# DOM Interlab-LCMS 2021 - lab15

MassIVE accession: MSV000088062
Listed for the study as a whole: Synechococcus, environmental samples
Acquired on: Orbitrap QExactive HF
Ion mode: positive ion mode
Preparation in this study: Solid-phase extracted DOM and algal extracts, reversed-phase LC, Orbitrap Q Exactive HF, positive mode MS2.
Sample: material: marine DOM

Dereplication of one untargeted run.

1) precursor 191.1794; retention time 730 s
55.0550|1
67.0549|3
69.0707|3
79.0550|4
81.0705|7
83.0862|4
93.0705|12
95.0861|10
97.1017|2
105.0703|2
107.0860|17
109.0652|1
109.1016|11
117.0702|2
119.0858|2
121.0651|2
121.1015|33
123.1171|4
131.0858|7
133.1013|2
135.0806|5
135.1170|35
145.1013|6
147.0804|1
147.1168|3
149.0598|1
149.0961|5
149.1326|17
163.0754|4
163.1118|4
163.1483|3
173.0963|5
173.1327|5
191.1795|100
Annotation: Ion formula C14H23+; adduct and structure open.
Peaks:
- m/z 55.0550 C4H7+ loss of C10H16
- m/z 67.0549 C5H7+ loss of C9H16
- m/z 69.0707 C5H9+ loss of C9H14
- m/z 79.0550 C6H7+ loss of C8H16
- m/z 81.0705 C6H9+ loss of C8H14
- m/z 83.0862 C6H11+ loss of C8H12
- m/z 93.0705 C7H9+ loss of C7H14
- m/z 95.0861 C7H11+ loss of C7H12
- m/z 97.1017 C7H13+ loss of C7H10
- m/z 105.0703 C8H9+ loss of C6H14
- m/z 107.0860 C8H11+ loss of C6H12
- m/z 109.1016 C8H13+ loss of C6H10
- m/z 119.0858 C9H11+ loss of C5H12
- m/z 121.1015 C9H13+ loss of C5H10
- m/z 123.1171 C9H15+ loss of C5H8
- m/z 133.1013 C10H13+ loss of C4H10
- m/z 135.1170 C10H15+ loss of C4H8
- m/z 147.1168 C11H15+ loss of C3H8
- m/z 149.1326 C11H17+ loss of C3H6
- m/z 163.1483 C12H19+ loss of C2H4
- m/z 191.1795 precursor

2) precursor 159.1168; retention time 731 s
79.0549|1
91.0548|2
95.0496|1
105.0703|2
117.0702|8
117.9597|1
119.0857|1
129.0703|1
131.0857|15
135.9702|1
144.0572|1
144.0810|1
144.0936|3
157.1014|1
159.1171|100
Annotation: Ion formula C12H15+; adduct and structure open.
Peaks:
- m/z 79.0549 C6H7+ loss of C6H8
- m/z 91.0548 C7H7+ loss of C5H8
- m/z 105.0703 C8H9+ loss of C4H6
- m/z 117.0702 C9H9+ loss of C3H6
- m/z 119.0857 C9H11+ loss of C3H4
- m/z 129.0703 C10H9+ loss of C2H6
- m/z 131.0857 C10H11+ loss of C2H4
- m/z 144.0936 C11H12+•
- m/z 159.1171 precursor

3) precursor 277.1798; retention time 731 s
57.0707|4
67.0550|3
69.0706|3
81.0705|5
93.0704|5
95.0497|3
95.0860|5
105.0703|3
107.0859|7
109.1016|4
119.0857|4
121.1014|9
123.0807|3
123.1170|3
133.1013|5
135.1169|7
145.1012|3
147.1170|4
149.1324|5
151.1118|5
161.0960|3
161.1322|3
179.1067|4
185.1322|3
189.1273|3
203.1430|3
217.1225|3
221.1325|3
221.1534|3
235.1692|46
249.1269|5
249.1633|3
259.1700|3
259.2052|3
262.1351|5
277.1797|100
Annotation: Ion formula C17H25O3+; adduct and structure open.
Peaks:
- m/z 57.0707 C4H9+
- m/z 67.0550 C5H7+
- m/z 69.0706 C5H9+
- m/z 81.0705 C6H9+ loss of C11H16O3
- m/z 93.0704 C7H9+ loss of C10H16O3
- m/z 95.0497 C6H7O+ loss of C11H18O2
- m/z 95.0860 C7H11+ loss of C10H14O3
- m/z 105.0703 C8H9+ loss of C9H16O3
- m/z 107.0859 C8H11+ loss of C9H14O3
- m/z 109.1016 C8H13+ loss of C9H12O3
- m/z 119.0857 C9H11+ loss of C8H14O3
- m/z 121.1014 C9H13+ loss of C8H12O3
- m/z 123.0807 C8H11O+ loss of C9H14O2
- m/z 123.1170 C9H15+ loss of C8H10O3
- m/z 133.1013 C10H13+ loss of C7H12O3
- m/z 135.1169 C10H15+ loss of C7H10O3
- m/z 145.1012 C11H13+ loss of C6H12O3
- m/z 147.1170 C11H15+ loss of C6H10O3
- m/z 149.1324 C11H17+ loss of C6H8O3
- m/z 151.1118 C10H15O+ loss of C7H10O2
- m/z 161.0960 C11H13O+ loss of C6H12O2
- m/z 161.1322 C12H17+ loss of C5H8O3
- m/z 179.1067 C11H15O2+ loss of C6H10O
- m/z 189.1273 C13H17O+ loss of C4H8O2
- m/z 203.1430 C14H19O+ loss of C3H6O2
- m/z 217.1225 C14H17O2+ loss of C3H8O
- m/z 221.1534 C14H21O2+ loss of C3H4O
- m/z 235.1692 C15H23O2+ loss of C2H2O
- m/z 259.1700 C17H23O2+ loss of H2O
- m/z 277.1797 precursor

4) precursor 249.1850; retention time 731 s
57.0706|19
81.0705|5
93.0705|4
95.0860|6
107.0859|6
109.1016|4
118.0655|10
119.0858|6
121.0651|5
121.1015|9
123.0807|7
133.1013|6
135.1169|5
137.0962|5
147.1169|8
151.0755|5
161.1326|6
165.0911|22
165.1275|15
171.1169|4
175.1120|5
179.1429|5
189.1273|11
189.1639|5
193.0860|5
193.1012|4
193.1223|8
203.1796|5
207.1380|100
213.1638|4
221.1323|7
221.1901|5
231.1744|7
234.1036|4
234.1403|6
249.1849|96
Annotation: Ion formula C16H25O2+; adduct and structure open.
Peaks:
- m/z 57.0706 C4H9+ loss of C12H16O2
- m/z 81.0705 C6H9+ loss of C10H16O2
- m/z 93.0705 C7H9+ loss of C9H16O2
- m/z 95.0860 C7H11+ loss of C9H14O2
- m/z 107.0859 C8H11+ loss of C8H14O2
- m/z 109.1016 C8H13+ loss of C8H12O2
- m/z 119.0858 C9H11+ loss of C7H14O2
- m/z 121.0651 C8H9O+ loss of C8H16O
- m/z 121.1015 C9H13+ loss of C7H12O2
- m/z 123.0807 C8H11O+ loss of C8H14O
- m/z 133.1013 C10H13+ loss of C6H12O2
- m/z 135.1169 C10H15+ loss of C6H10O2
- m/z 137.0962 C9H13O+ loss of C7H12O
- m/z 147.1169 C11H15+ loss of C5H10O2
- m/z 151.0755 C9H11O2+ loss of C7H14
- m/z 161.1326 C12H17+ loss of C4H8O2
- m/z 165.0911 C10H13O2+ loss of C6H12
- m/z 165.1275 C11H17O+ loss of C5H8O
- m/z 175.1120 C12H15O+ loss of C4H10O
- m/z 179.1429 C12H19O+ loss of C4H6O
- m/z 189.1273 C13H17O+ loss of C3H8O
- m/z 189.1639 C14H21+ loss of C2H4O2
- m/z 193.1223 C12H17O2+ loss of C4H8
- m/z 203.1796 C15H23+ loss of CH2O2
- m/z 207.1380 C13H19O2+ loss of C3H6
- m/z 213.1638 C16H21+ loss of 2 H2O
- m/z 221.1901 C15H25O+ loss of CO
- m/z 231.1744 C16H23O+ loss of H2O
- m/z 249.1849 precursor

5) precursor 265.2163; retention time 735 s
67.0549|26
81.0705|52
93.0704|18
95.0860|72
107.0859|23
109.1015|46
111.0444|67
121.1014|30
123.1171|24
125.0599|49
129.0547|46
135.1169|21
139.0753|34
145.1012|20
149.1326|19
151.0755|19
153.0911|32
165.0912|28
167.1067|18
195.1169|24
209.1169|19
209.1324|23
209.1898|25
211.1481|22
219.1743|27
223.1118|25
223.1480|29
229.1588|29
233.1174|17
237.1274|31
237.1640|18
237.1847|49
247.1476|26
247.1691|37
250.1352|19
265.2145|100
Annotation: Ion formula C17H29O2+; adduct and structure open.
Peaks:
- m/z 67.0549 C5H7+ loss of C12H22O2
- m/z 81.0705 C6H9+ loss of C11H20O2
- m/z 93.0704 C7H9+ loss of C10H20O2
- m/z 95.0860 C7H11+ loss of C10H18O2
- m/z 107.0859 C8H11+ loss of C9H18O2
- m/z 109.1015 C8H13+ loss of C9H16O2
- m/z 111.0444 C6H7O2+ loss of C11H22
- m/z 121.1014 C9H13+ loss of C8H16O2
- m/z 123.1171 C9H15+ loss of C8H14O2
- m/z 125.0599 C7H9O2+ loss of C10H20
- m/z 135.1169 C10H15+ loss of C7H14O2
- m/z 139.0753 C8H11O2+ loss of C9H18
- m/z 145.1012 C11H13+ loss of C6H16O2
- m/z 149.1326 C11H17+ loss of C6H12O2
- m/z 151.0755 C9H11O2+ loss of C8H18
- m/z 153.0911 C9H13O2+ loss of C8H16
- m/z 165.0912 C10H13O2+ loss of C7H16
- m/z 167.1067 C10H15O2+ loss of C7H14
- m/z 209.1898 C14H25O+ loss of C3H4O
- m/z 219.1743 C15H23O+ loss of C2H6O
- m/z 237.1847 C15H25O2+ loss of C2H4
- m/z 265.2145 precursor

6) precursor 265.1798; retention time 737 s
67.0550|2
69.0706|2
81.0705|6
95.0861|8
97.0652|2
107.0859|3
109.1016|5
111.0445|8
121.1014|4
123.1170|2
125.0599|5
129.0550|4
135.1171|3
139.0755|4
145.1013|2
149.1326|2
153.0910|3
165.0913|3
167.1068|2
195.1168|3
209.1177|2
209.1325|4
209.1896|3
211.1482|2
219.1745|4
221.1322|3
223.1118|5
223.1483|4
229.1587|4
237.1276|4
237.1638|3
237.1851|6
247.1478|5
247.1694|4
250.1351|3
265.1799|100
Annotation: Tentative composition C16H25O3+.
Peaks:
- m/z 67.0550 C5H7+ loss of C11H18O3
- m/z 69.0706 C5H9+ loss of C11H16O3
- m/z 81.0705 C6H9+ loss of C10H16O3
- m/z 95.0861 C7H11+ loss of C9H14O3
- m/z 97.0652 C6H9O+ loss of C10H16O2
- m/z 107.0859 C8H11+ loss of C8H14O3
- m/z 109.1016 C8H13+ loss of C8H12O3
- m/z 111.0445 C6H7O2+ loss of C10H18O
- m/z 121.1014 C9H13+ loss of C7H12O3
- m/z 123.1170 C9H15+ loss of C7H10O3
- m/z 125.0599 C7H9O2+ loss of C9H16O
- m/z 129.0550 C6H9O3+ loss of C10H16
- m/z 135.1171 C10H15+ loss of C6H10O3
- m/z 139.0755 C8H11O2+ loss of C8H14O
- m/z 145.1013 C11H13+ loss of C5H12O3
- m/z 149.1326 C11H17+ loss of C5H8O3
- m/z 153.0910 C9H13O2+ loss of C7H12O
- m/z 165.0913 C10H13O2+ loss of C6H12O
- m/z 167.1068 C10H15O2+ loss of C6H10O
- m/z 195.1168 C15H15+ loss of CH10O3
- m/z 209.1177 C12H17O3+ loss of C4H8
- m/z 211.1482 C16H19+ loss of 3 H2O
- m/z 219.1745 C15H23O+ loss of CH2O2
- m/z 229.1587 C16H21O+ loss of 2 H2O
- m/z 237.1851 C15H25O2+ loss of CO
- m/z 247.1694 C16H23O2+ loss of H2O
- m/z 265.1799 precursor

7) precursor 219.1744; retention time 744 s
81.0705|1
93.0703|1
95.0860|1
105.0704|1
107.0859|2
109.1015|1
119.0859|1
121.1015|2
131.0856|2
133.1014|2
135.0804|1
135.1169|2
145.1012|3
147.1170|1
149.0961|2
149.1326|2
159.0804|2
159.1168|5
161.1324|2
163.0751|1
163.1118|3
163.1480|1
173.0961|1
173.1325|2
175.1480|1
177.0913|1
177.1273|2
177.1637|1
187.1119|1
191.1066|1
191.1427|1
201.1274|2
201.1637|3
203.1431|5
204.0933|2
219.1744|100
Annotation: Ion formula C15H23O+; adduct and structure open.
Peaks:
- m/z 81.0705 C6H9+ loss of C9H14O
- m/z 93.0703 C7H9+ loss of C8H14O
- m/z 95.0860 C7H11+ loss of C8H12O
- m/z 105.0704 C8H9+ loss of C7H14O
- m/z 107.0859 C8H11+ loss of C7H12O
- m/z 109.1015 C8H13+ loss of C7H10O
- m/z 119.0859 C9H11+ loss of C6H12O
- m/z 121.1015 C9H13+ loss of C6H10O
- m/z 131.0856 C10H11+ loss of C5H12O
- m/z 133.1014 C10H13+ loss of C5H10O
- m/z 135.0804 C9H11O+ loss of C6H12
- m/z 135.1169 C10H15+ loss of C5H8O
- m/z 145.1012 C11H13+ loss of C4H10O
- m/z 147.1170 C11H15+ loss of C4H8O
- m/z 149.0961 C10H13O+ loss of C5H10
- m/z 149.1326 C11H17+ loss of C4H6O
- m/z 159.1168 C12H15+ loss of C3H8O
- m/z 161.1324 C12H17+ loss of C3H6O
- m/z 163.1118 C11H15O+ loss of C4H8
- m/z 163.1480 C12H19+ loss of C3H4O
- m/z 173.1325 C13H17+ loss of C2H6O
- m/z 175.1480 C13H19+ loss of C2H4O
- m/z 177.1273 C12H17O+ loss of C3H6
- m/z 177.1637 C13H21+ loss of C2H2O
- m/z 201.1637 C15H21+ loss of H2O
- m/z 203.1431 C14H19O+ loss of CH4
- m/z 219.1744 precursor

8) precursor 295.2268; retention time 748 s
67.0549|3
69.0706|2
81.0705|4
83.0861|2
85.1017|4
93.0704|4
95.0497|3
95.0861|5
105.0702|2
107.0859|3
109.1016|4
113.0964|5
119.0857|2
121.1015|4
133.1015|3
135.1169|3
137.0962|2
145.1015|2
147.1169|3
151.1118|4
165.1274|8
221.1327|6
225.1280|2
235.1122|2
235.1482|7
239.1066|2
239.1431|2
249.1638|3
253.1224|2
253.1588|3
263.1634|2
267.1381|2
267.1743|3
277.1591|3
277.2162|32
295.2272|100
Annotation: Ion formula C18H31O3+; adduct and structure open.
Peaks:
- m/z 67.0549 C5H7+
- m/z 69.0706 C5H9+
- m/z 81.0705 C6H9+
- m/z 83.0861 C6H11+
- m/z 85.1017 C6H13+
- m/z 93.0704 C7H9+
- m/z 95.0497 C6H7O+
- m/z 95.0861 C7H11+
- m/z 105.0702 C8H9+ loss of C10H22O3
- m/z 107.0859 C8H11+ loss of C10H20O3
- m/z 109.1016 C8H13+ loss of C10H18O3
- m/z 113.0964 C7H13O+ loss of C11H18O2
- m/z 119.0857 C9H11+ loss of C9H20O3
- m/z 121.1015 C9H13+ loss of C9H18O3
- m/z 133.1015 C10H13+ loss of C8H18O3
- m/z 135.1169 C10H15+ loss of C8H16O3
- m/z 137.0962 C9H13O+ loss of C9H18O2
- m/z 145.1015 C11H13+ loss of C7H18O3
- m/z 147.1169 C11H15+ loss of C7H16O3
- m/z 151.1118 C10H15O+ loss of C8H16O2
- m/z 165.1274 C11H17O+ loss of C7H14O2
- m/z 277.2162 C18H29O2+ loss of H2O
- m/z 295.2272 precursor
